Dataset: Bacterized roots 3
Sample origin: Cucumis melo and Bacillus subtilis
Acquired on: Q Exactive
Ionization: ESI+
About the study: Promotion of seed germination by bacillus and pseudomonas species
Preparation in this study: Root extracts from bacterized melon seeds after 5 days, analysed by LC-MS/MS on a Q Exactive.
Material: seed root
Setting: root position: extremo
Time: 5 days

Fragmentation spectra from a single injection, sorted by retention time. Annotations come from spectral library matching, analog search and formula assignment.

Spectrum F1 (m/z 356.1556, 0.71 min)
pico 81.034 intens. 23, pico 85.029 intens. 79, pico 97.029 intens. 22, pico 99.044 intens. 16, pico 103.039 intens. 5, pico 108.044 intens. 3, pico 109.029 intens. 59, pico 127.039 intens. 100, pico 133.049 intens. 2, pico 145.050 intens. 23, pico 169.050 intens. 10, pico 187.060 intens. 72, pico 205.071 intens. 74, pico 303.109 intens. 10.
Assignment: Ion C13H26NO10+, likely [M+NH4]+ of C13H22O10; structure open.
Fragment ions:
  81.034 = C5H5O+
  85.029 = C4H5O2+
  97.029 = C5H5O2+
  99.044 = C5H7O2+
  103.039 = C4H7O3+
  109.029 = C6H5O2+
  127.039 = C6H7O3+
  145.050 = C6H9O4+
  169.050 = C8H9O4+
  187.060 = C8H11O5+
  205.071 = C8H13O6+
  303.109 = C13H19O8+

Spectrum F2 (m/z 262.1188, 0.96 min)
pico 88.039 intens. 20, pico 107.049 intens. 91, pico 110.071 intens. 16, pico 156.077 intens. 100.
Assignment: Ion C13H16N3O3+, likely [M+H]+ of C13H15N3O3; structure open.
Fragment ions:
  88.039 = C3H6NO2+
  107.049 = C7H7O+
  110.071 = C5H8N3+
  156.077 = C6H10N3O2+

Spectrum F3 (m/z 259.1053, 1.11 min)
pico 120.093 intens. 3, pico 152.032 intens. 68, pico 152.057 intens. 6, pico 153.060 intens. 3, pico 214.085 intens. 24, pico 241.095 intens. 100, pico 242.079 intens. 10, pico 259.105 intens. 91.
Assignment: Ion C12H16N2NaO3+, likely [M+Na]+ of C12H16N2O3; structure open.
Chance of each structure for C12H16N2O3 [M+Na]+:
  2-amino-5-(benzylamino)-5-oxopentanoic acid, NC(CCC(=O)NCc1ccccc1)C(=O)O (in silico) (0.13)
  2-amino-5-(4-methylanilino)-5-oxopentanoic acid, Cc1ccc(NC(=O)CCC(N)C(=O)O)cc1 (0.12)
  something else (0.75)
Fragment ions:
  152.032 = C5H7NNaO3+
  214.085 = C11H13NNaO2+
  241.095 = C12H14N2NaO2+
  242.079 = C12H13NNaO3+
  259.105 = precursor

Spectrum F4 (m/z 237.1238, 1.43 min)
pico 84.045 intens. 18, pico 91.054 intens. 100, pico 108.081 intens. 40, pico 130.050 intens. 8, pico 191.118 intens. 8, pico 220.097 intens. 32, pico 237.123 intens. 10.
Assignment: Ion C12H17N2O3+, likely [M+H]+ of C12H16N2O3; structure open.
Chance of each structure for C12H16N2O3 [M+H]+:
  2-amino-5-(benzylamino)-5-oxopentanoic acid, NC(CCC(=O)NCc1ccccc1)C(=O)O (in silico) (0.22)
  something else (0.78)
Fragment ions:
  84.045 = C4H6NO+
  91.054 = C7H7+
  108.081 = C7H10N+
  130.050 = C5H8NO3+
  191.118 = C11H15N2O+
  220.097 = C12H14NO3+
  237.123 = precursor

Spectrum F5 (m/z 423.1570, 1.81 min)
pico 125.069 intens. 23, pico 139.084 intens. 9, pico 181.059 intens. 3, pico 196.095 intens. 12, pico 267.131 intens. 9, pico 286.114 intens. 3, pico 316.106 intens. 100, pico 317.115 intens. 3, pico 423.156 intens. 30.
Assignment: No annotation.

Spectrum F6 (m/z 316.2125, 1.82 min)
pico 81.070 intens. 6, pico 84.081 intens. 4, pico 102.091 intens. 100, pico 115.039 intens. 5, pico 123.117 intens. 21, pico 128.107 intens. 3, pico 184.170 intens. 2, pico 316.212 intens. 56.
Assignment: Ion C16H30NO5+, likely [M+H]+ of C16H29NO5; structure open.
Chance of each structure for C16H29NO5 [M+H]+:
  COC(=O)CCC(=O)OCCN1C(C)(C)CC(O)CC1(C)C (0.11)
  CC1(C)CC(OC(=O)CCCC(=O)O)CC(C)(C)N1CCO (in silico) (0.03)
  COC(=O)CCC(=O)OC1CC(C)(C)N(CCO)C(C)(C)C1 (in silico) (0.03)
  something else (0.83)
Fragment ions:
  81.070 = C6H9+
  84.081 = C5H10N+
  102.091 = C5H12NO+
  115.039 = C5H7O3+
  123.117 = C9H15+
  316.212 = precursor

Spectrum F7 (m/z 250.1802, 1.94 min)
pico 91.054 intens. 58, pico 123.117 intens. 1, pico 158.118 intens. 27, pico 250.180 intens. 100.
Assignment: Ion C15H24NO2+, likely [M]+ of C15H24NO2; structure open.
Chance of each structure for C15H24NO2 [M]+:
  C[N+](C)(CCCCCC(=O)O)Cc1ccccc1 (in silico) (0.23)
  something else (0.77)
Fragment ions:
  91.054 = C7H7+
  158.118 = C8H16NO2+
  250.180 = precursor

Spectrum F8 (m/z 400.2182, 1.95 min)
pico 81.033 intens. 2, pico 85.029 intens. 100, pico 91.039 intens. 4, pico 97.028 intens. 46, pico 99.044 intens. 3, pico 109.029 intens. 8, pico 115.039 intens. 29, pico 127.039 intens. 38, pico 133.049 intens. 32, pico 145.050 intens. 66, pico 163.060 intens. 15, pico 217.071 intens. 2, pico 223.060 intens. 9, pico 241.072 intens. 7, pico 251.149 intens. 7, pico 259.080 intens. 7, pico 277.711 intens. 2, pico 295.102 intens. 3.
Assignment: Ion C16H34NO10+, likely [M+NH4]+ of C16H30O10; structure open. Likely class: Fatty Acyls.
Chance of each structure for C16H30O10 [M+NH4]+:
  CC(C)CCOC1OC(COC2OCC(O)C(O)C2O)C(O)C(O)C1O (0.10)
  CCCCCOC1OC(COC2OCC(O)C(O)C2O)C(O)C(O)C1O (in silico) (0.08)
  something else (0.82)
Fragment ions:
  85.029 = C4H5O2+
  97.028 = C5H5O2+
  109.029 = C6H5O2+
  115.039 = C5H7O3+
  127.039 = C6H7O3+
  133.049 = C5H9O4+
  145.050 = C6H9O4+
  163.060 = C6H11O5+
  251.149 = C11H23O6+

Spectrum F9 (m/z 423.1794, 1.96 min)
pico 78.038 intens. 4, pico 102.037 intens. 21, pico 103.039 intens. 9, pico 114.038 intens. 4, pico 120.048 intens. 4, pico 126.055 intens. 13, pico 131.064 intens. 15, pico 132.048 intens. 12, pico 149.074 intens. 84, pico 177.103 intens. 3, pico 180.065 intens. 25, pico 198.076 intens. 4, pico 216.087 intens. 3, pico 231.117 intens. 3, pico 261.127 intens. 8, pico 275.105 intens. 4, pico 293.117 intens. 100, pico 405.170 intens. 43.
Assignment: Ion C17H31N2O8S+, likely [M+H]+ of C17H30N2O8S; structure open.
Chance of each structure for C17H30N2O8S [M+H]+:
  CC(C)(CO)C(O)C(=O)NCCC(=O)NCCSC(=O)CC(O)CCC(=O)O (0.11)
  CC(O)(CC(=O)O)CC(=O)SCCNC(=O)CCNC(=O)C(O)C(C)(C)CO (in silico) (0.05)
  something else (0.84)
Fragment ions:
  78.038 = C2H8NS+
  102.037 = C4H8NS+
  126.055 = C6H8NO2+
  131.064 = C5H11N2S+
  132.048 = C5H10NOS+
  149.074 = C5H13N2OS+
  180.065 = C9H10NO3+
  261.127 = C11H21N2O3S+
  293.117 = C11H21N2O5S+
  405.170 = C17H29N2O7S+

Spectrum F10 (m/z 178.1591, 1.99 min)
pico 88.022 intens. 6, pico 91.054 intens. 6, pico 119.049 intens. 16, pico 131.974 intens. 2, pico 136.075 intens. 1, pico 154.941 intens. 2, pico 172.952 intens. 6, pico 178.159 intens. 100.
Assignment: No confident match or formula.

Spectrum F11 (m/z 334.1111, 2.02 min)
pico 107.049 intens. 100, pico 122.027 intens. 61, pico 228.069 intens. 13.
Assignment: Ion C17H20NO4S+, likely [M+H]+ of C17H19NO4S; structure open. Likely class: Carboxylic acids and derivatives.
Fragment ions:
  107.049 = C7H7O+
  122.027 = C3H8NO2S+
  228.069 = C10H14NO3S+

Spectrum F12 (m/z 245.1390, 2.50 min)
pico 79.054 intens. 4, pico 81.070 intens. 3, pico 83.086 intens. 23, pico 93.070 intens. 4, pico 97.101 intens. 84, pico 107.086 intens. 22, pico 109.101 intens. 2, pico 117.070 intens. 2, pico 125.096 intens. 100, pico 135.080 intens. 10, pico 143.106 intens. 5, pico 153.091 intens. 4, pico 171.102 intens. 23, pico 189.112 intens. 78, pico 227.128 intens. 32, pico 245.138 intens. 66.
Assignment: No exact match. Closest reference: Diethyl 2-methyl-3-oxosuccinate, CCOC(=O)C(=O)C(C)C(=O)OCC ([M+H]+ 203.0914), shifted by +42.0470 (+C3H6). (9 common, 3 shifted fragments) So [M+H]+ of C12H20O5. The scaffold is a hypothesis.
Fragment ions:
  79.054 = C6H7+
  81.070 = C6H9+
  83.086 = C6H11+
  93.070 = C7H9+
  97.101 = C7H13+
  107.086 = C8H11+
  109.101 = C8H13+
  125.096 = C8H13O+
  135.080 = C9H11O+
  153.091 = C9H13O2+
  171.102 = C9H15O3+
  189.112 = C9H17O4+
  245.138 = precursor

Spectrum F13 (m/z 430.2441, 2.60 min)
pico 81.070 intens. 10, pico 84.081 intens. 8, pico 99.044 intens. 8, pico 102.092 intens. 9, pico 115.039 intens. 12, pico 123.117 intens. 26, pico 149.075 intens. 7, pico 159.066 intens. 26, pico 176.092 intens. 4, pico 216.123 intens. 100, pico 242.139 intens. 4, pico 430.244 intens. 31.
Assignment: Composition C21H36NO8+; not identified further. Likely class: Carboxylic acids and derivatives.
Fragment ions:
  81.070 = C6H9+
  84.081 = C5H10N+
  99.044 = C5H7O2+
  102.092 = C5H12NO+
  115.039 = C5H7O3+
  123.117 = C9H15+
  159.066 = C7H11O4+
  216.123 = C10H18NO4+
  430.244 = precursor

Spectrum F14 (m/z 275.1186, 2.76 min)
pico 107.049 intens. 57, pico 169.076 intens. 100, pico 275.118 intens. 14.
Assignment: Composition C18H15N2O+; not identified further.
Fragment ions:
  107.049 = C7H7O+
  169.076 = C11H9N2+
  275.118 = precursor

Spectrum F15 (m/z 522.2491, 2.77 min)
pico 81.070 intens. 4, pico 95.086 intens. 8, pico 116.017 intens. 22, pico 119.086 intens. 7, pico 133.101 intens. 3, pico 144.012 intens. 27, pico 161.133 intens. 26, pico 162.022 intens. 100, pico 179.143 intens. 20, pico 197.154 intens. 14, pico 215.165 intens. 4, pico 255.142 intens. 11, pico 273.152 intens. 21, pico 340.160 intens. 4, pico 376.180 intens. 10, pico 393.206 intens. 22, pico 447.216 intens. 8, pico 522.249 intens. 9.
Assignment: Ion C22H40N3O9S+, likely [M+H]+ of C22H39N3O9S; structure open.
Chance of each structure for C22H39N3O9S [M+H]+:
  NC(CCC(=O)NC(CSC(CCCCCCCCCO)CC(=O)O)C(=O)NCC(=O)O)C(=O)O (in silico) (0.17)
  something else (0.83)
Fragment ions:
  95.086 = C7H11+
  116.017 = C4H6NOS+
  119.086 = C9H11+
  144.012 = C5H6NO2S+
  161.133 = C12H17+
  162.022 = C5H8NO3S+
  179.143 = C12H19O+
  197.154 = C12H21O2+
  255.142 = C14H23O2S+
  273.152 = C14H25O3S+
  376.180 = C17H30NO6S+
  393.206 = C17H33N2O6S+
  447.216 = C20H35N2O7S+
  522.249 = precursor

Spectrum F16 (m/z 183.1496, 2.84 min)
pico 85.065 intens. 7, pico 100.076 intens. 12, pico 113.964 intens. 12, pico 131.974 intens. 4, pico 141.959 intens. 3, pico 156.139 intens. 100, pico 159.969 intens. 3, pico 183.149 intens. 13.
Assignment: Ion C10H19N2O+, likely [M+H]+ of C10H18N2O; structure open.
Fragment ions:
  85.065 = C5H9O+
  100.076 = C5H10NO+
  156.139 = C9H18NO+
  183.149 = precursor

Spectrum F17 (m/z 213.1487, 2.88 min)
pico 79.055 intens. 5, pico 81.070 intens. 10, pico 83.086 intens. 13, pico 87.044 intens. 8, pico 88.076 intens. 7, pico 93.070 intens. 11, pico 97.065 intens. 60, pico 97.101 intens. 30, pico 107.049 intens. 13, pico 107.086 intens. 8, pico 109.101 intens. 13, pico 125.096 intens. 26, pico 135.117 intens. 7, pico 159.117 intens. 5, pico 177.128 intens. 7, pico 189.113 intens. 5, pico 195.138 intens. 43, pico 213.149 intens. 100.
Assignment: Composition C12H21O3+; not identified further.
Fragment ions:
  79.055 = C6H7+
  81.070 = C6H9+
  83.086 = C6H11+
  87.044 = C4H7O2+
  93.070 = C7H9+
  97.065 = C6H9O+
  97.101 = C7H13+
  107.049 = C7H7O+
  107.086 = C8H11+
  109.101 = C8H13+
  125.096 = C8H13O+
  135.117 = C10H15+
  159.117 = C12H15+
  177.128 = C12H17O+
  195.138 = C12H19O2+
  213.149 = precursor

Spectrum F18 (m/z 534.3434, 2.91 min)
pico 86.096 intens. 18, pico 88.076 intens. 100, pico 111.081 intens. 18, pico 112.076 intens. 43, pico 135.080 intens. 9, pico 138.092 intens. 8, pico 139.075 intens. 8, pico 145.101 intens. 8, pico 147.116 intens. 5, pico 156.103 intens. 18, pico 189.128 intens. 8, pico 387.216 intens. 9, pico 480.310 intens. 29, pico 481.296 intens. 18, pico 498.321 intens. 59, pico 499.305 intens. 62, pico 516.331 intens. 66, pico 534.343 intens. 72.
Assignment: Composition C30H48NO7+; not identified further.
Fragment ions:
  86.096 = C5H12N+
  88.076 = C4H10NO+
  111.081 = C7H11O+
  112.076 = C6H10NO+
  135.080 = C9H11O+
  138.092 = C8H12NO+
  139.075 = C8H11O2+
  145.101 = C11H13+
  147.116 = C11H15+
  156.103 = C8H14NO2+
  189.128 = C13H17O+
  387.216 = C23H31O5+
  480.310 = C30H42NO4+
  481.296 = C30H41O5+
  498.321 = C30H44NO5+
  499.305 = C30H43O6+
  516.331 = C30H46NO6+
  534.343 = precursor

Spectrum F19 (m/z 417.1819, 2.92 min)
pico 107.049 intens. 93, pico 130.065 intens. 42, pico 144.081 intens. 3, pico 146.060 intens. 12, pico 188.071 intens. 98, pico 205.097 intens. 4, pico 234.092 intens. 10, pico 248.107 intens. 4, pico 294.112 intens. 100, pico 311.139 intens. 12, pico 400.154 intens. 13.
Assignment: Ion C25H25N2O4+, likely [M+H]+ of C25H24N2O4; structure open.
Fragment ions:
  107.049 = C7H7O+
  130.065 = C9H8N+
  146.060 = C9H8NO+
  188.071 = C11H10NO2+
  205.097 = C11H13N2O2+
  234.092 = C16H12NO+
  294.112 = C18H16NO3+
  311.139 = C18H19N2O3+
  400.154 = C25H22NO4+

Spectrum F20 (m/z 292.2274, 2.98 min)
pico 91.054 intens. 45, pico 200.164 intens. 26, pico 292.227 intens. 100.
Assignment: Ion C18H30NO2+, likely [M+H]+ of C18H29NO2; structure open.
Fragment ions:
  91.054 = C7H7+
  200.164 = C11H22NO2+
  292.227 = precursor

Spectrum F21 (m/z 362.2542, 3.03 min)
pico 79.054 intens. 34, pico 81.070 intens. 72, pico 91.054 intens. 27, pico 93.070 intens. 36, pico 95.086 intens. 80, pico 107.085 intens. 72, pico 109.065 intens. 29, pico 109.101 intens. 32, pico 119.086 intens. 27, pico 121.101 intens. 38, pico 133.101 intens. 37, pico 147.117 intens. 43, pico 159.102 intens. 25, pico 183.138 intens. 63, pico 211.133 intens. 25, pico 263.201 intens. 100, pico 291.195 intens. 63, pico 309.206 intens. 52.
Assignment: Ion C18H36NO6+, likely [M+NH4]+ of C18H32O6; structure open.
Fragment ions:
  79.054 = C6H7+
  81.070 = C6H9+
  91.054 = C7H7+
  93.070 = C7H9+
  95.086 = C7H11+
  107.085 = C8H11+
  109.065 = C7H9O+
  109.101 = C8H13+
  119.086 = C9H11+
  147.117 = C11H15+
  159.102 = C8H15O3+
  183.138 = C11H19O2+
  263.201 = C17H27O2+
  291.195 = C18H27O3+
  309.206 = C18H29O4+

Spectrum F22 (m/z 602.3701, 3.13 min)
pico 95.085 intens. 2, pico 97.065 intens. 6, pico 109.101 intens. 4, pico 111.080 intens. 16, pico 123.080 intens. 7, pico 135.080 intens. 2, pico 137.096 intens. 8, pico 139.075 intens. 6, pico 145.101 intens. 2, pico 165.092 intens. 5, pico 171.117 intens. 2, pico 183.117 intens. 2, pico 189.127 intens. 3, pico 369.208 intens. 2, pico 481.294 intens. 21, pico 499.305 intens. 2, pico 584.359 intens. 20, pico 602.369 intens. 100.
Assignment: Composition C34H52NO8+; not identified further.
Fragment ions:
  95.085 = C7H11+
  97.065 = C6H9O+
  109.101 = C8H13+
  111.080 = C7H11O+
  123.080 = C8H11O+
  135.080 = C9H11O+
  137.096 = C9H13O+
  139.075 = C8H11O2+
  145.101 = C11H13+
  165.092 = C10H13O2+
  171.117 = C13H15+
  183.117 = C14H15+
  189.127 = C13H17O+
  369.208 = C23H29O4+
  481.294 = C30H41O5+
  499.305 = C30H43O6+
  584.359 = C34H50NO7+
  602.369 = precursor

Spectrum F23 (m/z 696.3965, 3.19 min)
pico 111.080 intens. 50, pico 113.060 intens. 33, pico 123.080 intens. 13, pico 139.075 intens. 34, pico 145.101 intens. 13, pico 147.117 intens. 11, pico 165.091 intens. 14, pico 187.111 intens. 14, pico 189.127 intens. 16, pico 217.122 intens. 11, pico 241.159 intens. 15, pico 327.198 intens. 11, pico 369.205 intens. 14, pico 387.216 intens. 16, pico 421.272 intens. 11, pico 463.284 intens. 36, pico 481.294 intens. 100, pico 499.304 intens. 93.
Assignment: [M+NH4]+ of C36H54O12. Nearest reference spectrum arvenin III, CC(C)(O)C=CC(=O)C(C)(O)C1C(O)CC2(C)C3CC=C4C(CC(OC5OC(CO)C(O)C(O)C5O)C(=O)C4(C)C)C3(C)C(=O)CC12C; the fit is partial, so an isomer is as likely.
Fragment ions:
  111.080 = C7H11O+
  113.060 = C6H9O2+
  139.075 = C8H11O2+
  165.091 = C10H13O2+
  241.159 = C17H21O+
  369.205 = C23H29O4+
  387.216 = C23H31O5+
  499.304 = C30H43O6+

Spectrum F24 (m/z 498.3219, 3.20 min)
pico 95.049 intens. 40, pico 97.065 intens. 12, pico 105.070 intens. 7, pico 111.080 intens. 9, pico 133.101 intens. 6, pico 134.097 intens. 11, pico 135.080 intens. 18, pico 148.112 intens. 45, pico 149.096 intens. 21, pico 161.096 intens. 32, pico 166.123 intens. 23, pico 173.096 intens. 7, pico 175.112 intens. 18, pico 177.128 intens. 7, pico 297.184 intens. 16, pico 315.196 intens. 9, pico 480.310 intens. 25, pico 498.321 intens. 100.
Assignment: Ion formula probably C30H44NO5+. Another ion of the same compound would help confirm this.
Fragment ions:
  95.049 = C6H7O+
  97.065 = C6H9O+
  105.070 = C8H9+
  111.080 = C7H11O+
  134.097 = C9H12N+
  135.080 = C9H11O+
  148.112 = C10H14N+
  149.096 = C10H13O+
  161.096 = C11H13O+
  166.123 = C10H16NO+
  173.096 = C12H13O+
  175.112 = C12H15O+
  177.128 = C12H17O+
  315.196 = C20H27O3+
  480.310 = C30H42NO4+
  498.321 = precursor

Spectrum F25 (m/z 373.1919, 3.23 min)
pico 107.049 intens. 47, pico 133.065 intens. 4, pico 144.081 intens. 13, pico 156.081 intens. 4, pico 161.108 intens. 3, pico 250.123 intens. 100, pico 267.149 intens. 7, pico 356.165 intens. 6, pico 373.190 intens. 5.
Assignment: Ion C24H25N2O2+, likely [M+H]+ of C24H24N2O2; structure open. Likely class: Indoles and derivatives.
Fragment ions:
  107.049 = C7H7O+
  144.081 = C10H10N+
  156.081 = C11H10N+
  250.123 = C17H16NO+
  267.149 = C17H19N2O+
  356.165 = C24H22NO2+
  373.190 = precursor

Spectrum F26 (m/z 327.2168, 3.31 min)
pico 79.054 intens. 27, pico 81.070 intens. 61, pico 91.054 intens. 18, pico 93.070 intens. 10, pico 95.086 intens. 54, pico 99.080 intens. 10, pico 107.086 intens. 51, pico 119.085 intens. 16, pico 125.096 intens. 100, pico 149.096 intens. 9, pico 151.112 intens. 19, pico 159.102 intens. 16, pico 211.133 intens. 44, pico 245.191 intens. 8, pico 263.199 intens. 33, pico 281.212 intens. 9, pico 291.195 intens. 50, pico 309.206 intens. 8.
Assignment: Composition C18H31O5+; not identified further.
Fragment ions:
  79.054 = C6H7+
  81.070 = C6H9+
  91.054 = C7H7+
  93.070 = C7H9+
  95.086 = C7H11+
  99.080 = C6H11O+
  107.086 = C8H11+
  119.085 = C9H11+
  125.096 = C8H13O+
  149.096 = C10H13O+
  151.112 = C10H15O+
  159.102 = C8H15O3+
  211.133 = C12H19O3+
  245.191 = C17H25O+
  281.212 = C17H29O3+
  291.195 = C18H27O3+
  309.206 = C18H29O4+

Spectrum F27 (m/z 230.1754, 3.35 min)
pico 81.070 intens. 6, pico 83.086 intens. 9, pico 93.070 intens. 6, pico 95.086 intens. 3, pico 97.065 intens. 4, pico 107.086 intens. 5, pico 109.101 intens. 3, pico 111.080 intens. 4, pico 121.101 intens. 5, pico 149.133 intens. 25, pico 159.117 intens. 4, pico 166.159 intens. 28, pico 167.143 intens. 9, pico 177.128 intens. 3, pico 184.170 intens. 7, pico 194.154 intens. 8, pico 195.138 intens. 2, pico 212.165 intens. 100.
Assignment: Ion C12H24NO3+, likely [M+H]+ of C12H23NO3; structure open.
Chance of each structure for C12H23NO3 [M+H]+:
  12-amino-12-oxododecanoic acid, NC(=O)CCCCCCCCCCC(=O)O (in silico) (0.21)
  something else (0.79)
Fragment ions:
  81.070 = C6H9+
  83.086 = C6H11+
  93.070 = C7H9+
  107.086 = C8H11+
  149.133 = C11H17+
  159.117 = C12H15+
  166.159 = C11H20N+
  167.143 = C11H19O+
  184.170 = C11H22NO+
  194.154 = C12H20NO+
  212.165 = C12H22NO2+

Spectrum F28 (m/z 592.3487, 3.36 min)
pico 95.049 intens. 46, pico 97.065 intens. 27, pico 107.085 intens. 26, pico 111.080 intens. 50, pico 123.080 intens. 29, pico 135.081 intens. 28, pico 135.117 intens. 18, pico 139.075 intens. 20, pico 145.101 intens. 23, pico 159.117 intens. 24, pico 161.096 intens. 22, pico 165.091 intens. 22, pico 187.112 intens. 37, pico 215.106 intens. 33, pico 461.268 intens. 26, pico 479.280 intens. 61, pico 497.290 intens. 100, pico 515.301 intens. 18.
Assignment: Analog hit: Cucurbitacin q1 | CC(=O)OC(C)(C)C=CC(=O)C(C)(O)C1C(O)CC2(C)C3CC=C4C(CC(O)C(O)C4(C)C)C3(C)C(=O)CC12C | [M+NH4]+ | delta +13.9793 | +O -H2. (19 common, 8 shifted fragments) Ion C32H50NO9+, neutral C32H46O9. The formula is firmer than the structure.
Fragment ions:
  95.049 = C6H7O+
  97.065 = C6H9O+
  107.085 = C8H11+
  111.080 = C7H11O+
  123.080 = C8H11O+
  135.081 = C9H11O+
  139.075 = C8H11O2+
  145.101 = C11H13+
  159.117 = C12H15+
  161.096 = C11H13O+
  165.091 = C10H13O2+
  187.112 = C13H15O+
  461.268 = C30H37O4+
  479.280 = C30H39O5+
  497.290 = C30H41O6+
  515.301 = C30H43O7+

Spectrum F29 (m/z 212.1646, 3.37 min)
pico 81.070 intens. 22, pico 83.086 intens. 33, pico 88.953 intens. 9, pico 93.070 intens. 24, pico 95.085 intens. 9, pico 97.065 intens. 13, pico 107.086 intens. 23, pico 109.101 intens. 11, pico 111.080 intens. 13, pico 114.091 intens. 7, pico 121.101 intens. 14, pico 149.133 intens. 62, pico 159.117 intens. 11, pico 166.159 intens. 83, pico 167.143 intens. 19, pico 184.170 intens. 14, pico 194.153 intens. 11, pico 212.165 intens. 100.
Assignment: Composition C12H22NO2+; not identified further.
Fragment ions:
  81.070 = C6H9+
  83.086 = C6H11+
  93.070 = C7H9+
  95.085 = C7H11+
  97.065 = C6H9O+
  107.086 = C8H11+
  109.101 = C8H13+
  111.080 = C7H11O+
  114.091 = C6H12NO+
  149.133 = C11H17+
  159.117 = C12H15+
  166.159 = C11H20N+
  167.143 = C11H19O+
  184.170 = C11H22NO+
  194.153 = C12H20NO+
  212.165 = precursor
